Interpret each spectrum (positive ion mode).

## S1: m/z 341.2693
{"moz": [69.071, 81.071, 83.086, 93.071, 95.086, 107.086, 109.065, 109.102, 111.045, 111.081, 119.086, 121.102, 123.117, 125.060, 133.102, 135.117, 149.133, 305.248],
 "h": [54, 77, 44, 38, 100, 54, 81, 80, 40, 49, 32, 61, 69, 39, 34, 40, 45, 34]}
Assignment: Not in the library, but it fragments like FA 20:2 offset by +31.9898 = +O2. Ion C20H37O4+, neutral C20H36O4. The link is tentative. Eluted at 1013 s.

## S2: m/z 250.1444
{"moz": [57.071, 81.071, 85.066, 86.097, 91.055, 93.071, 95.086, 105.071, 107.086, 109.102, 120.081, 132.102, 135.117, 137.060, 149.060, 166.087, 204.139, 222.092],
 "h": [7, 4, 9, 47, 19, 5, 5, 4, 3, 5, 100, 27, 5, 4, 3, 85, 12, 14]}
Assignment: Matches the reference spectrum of 2-pentanamido-3-phenylpropanoic acid. Formula C14H19NO3, ion [M+H]+, structure CCCCC(=O)NC(Cc1ccccc1)C(=O)O. Eluted at 998 s.

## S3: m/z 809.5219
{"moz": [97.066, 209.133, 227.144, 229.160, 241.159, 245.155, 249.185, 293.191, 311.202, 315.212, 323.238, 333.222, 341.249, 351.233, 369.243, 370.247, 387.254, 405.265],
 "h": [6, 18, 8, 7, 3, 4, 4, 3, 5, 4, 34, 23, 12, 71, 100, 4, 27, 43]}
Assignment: Ion formula C48H73O10+; adduct and structure open. Likely class: Steroids and steroid derivatives. Eluted at 1004 s.

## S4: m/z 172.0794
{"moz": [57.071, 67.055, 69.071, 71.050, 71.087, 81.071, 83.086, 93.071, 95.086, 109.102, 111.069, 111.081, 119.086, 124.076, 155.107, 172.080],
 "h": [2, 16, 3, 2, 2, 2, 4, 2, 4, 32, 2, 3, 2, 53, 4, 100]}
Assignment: Likely formula C8H13NOS ([M+H]+, ion C8H14NOS+). Eluted at 1001 s.

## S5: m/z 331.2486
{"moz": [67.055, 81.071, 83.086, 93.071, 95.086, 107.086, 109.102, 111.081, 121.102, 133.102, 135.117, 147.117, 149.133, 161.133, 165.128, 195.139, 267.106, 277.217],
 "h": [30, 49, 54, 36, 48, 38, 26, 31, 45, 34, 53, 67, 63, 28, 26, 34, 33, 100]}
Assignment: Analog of 13,14-dihydro Prostaglandin F1-alpha (CCCCCC(O)CCC1C(O)CC(O)C1CCCCCCC(=O)O); mass difference -28.0313, -C2H4. Formula C18H34O5, [M+H]+. The link is tentative. Eluted at 988 s.

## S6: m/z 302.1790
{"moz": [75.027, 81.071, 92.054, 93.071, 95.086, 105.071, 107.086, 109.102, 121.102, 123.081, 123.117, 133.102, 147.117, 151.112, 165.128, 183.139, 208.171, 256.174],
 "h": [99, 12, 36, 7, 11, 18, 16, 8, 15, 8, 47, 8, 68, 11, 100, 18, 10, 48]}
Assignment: Likely formula C15H27NO3S ([M+H]+, ion C15H28NO3S+). Eluted at 1018 s.

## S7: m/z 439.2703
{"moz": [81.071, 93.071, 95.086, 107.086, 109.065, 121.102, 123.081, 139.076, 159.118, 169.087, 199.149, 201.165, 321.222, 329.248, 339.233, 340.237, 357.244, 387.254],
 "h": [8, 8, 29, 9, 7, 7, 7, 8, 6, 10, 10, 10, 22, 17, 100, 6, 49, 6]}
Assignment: Likely formula C24H38O7 ([M+H]+, ion C24H39O7+). Eluted at 1008 s.

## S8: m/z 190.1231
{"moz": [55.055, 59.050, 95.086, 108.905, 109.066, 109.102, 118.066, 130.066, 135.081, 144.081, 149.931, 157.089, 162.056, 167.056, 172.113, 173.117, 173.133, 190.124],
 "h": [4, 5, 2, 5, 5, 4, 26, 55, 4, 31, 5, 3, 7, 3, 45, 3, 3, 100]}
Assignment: Likely formula C12H15NO ([M+H]+, ion C12H16NO+). Eluted at 1002 s.

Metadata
Source given for the study: C57BL/6
MS platform: Q-Exactive
Study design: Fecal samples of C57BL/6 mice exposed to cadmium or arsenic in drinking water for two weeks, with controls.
Sample: method: nanoLC Q-Exactive positive DDA
Study: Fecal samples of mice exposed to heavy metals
